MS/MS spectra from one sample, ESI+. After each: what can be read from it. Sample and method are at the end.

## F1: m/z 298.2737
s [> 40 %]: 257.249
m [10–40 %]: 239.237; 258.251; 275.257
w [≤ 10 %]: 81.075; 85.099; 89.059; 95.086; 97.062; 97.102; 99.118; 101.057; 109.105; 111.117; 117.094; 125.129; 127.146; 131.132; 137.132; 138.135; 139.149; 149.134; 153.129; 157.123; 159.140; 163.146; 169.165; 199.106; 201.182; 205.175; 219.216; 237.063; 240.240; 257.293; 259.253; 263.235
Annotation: Composition C18H36NO2+; not identified further. Estimated probability 0.95. RT = 7.8 min.
Assigned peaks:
  263.235: C18H31O+ (loss of H2O + NH3)
  257.249: C16H33O2+ (loss of C2H3N)
  239.237: C16H31O+ (loss of C2H5NO)
  153.129: C10H17O+
  149.134: C11H17+
  137.132: C10H17+
  97.102: C7H13+
  95.086: C7H11+

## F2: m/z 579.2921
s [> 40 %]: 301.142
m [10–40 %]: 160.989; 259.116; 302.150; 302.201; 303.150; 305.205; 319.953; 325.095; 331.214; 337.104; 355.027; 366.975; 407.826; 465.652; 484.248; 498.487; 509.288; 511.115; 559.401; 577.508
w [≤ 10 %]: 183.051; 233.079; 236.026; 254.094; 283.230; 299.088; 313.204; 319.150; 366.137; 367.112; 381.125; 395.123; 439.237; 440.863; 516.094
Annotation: C32H44NaO8+; most likely C16H22O4 as [2M+Na]+. No structure assigned. Another ion of the same compound would help confirm this. Estimated probability 0.92. RT = 6.4 min.
Assigned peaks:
  439.237: C23H35O8+
  337.104: C18H18NaO5+
  331.214: C17H31O6+
  325.095: C15H17O8+
  319.150: C16H24NaO5+
  313.204: C17H29O5+
  283.230: C17H31O3+
  183.051: C5H11O7+

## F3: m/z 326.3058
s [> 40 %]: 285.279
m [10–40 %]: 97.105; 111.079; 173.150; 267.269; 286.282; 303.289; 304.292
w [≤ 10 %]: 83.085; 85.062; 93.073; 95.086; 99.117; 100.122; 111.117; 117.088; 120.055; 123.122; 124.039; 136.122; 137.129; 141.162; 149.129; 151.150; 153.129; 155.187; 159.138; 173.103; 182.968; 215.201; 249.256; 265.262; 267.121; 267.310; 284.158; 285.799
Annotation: Composition C20H40NO2+; not identified further. Estimated probability 0.94. RT = 8.4 min.
Assigned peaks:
  285.279: C18H37O2+ (loss of C2H3N)
  267.269: C18H35O+ (loss of C2H5NO)
  249.256: C18H33+ (loss of C2H7NO2)
  215.201: C13H27O2+
  159.138: C9H19O2+
  151.150: C11H19+
  111.117: C8H15+
  111.079: C7H11O+
  99.117: C7H15+
  95.086: C7H11+
  83.085: C6H11+
Chance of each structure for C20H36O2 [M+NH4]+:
  Sclareol, C=CC(C)(O)CCC1C(C)(O)CCC2C(C)(C)CCCC21C: 24%
  none of these: 76%

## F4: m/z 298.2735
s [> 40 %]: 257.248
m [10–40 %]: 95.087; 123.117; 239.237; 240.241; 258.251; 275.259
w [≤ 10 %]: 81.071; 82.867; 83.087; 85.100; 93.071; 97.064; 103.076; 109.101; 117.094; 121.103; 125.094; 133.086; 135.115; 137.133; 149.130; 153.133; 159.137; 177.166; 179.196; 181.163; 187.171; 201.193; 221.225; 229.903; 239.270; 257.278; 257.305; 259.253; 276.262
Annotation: Composition C18H36NO2+; not identified further. Estimated probability 0.95. RT = 7.7 min.
Assigned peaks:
  257.248: C16H33O2+ (loss of C2H3N)
  239.237: C16H31O+ (loss of C2H5NO)
  221.225: C16H29+ (loss of C2H7NO2)
  137.133: C10H17+
  123.117: C9H15+
  109.101: C8H13+
  103.076: C5H11O2+
  95.087: C7H11+
  83.087: C6H11+

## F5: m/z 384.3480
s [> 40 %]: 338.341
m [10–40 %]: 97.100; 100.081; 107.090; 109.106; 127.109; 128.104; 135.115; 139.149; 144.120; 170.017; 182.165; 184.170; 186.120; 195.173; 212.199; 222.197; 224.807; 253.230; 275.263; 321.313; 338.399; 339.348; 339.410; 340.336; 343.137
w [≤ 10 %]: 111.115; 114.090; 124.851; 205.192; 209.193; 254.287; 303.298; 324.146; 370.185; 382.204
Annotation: Composition C23H46NO3+; not identified further. Estimated probability 0.97. RT = 7.9 min.
Assigned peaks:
  338.341: C22H44NO+ (loss of CH2O2)
  321.313: C22H41O+ (loss of CH5NO2)
  212.199: C13H26NO+
  195.173: C13H23O+
  184.170: C11H22NO+
  139.149: C10H19+
  97.100: C7H13+

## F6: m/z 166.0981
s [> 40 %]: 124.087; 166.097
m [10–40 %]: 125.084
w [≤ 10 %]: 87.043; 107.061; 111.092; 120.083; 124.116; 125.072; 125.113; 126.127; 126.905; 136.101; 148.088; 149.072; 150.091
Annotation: Ion formula probably C8H12N3O+. Estimated probability 0.68. RT = 9.4 min.
Assigned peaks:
  166.097: precursor
  149.072: C8H9N2O+ (loss of NH3)
  148.088: C8H10N3+ (loss of H2O)
  125.072: C6H9N2O+ (loss of C2H3N)
  124.087: C6H10N3+ (loss of C2H2O)
  111.092: C6H11N2+ (loss of C2HNO)
  107.061: C6H7N2+ (loss of C2H5NO)

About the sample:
Species: Homo sapiens
Instrument: maXis (Bruker Daltonics maXis series)
Study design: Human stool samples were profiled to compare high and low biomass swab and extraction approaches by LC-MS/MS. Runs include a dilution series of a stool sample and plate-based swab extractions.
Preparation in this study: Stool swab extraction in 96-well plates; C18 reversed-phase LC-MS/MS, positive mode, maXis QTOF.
Sample metadata: material: human stool
Study: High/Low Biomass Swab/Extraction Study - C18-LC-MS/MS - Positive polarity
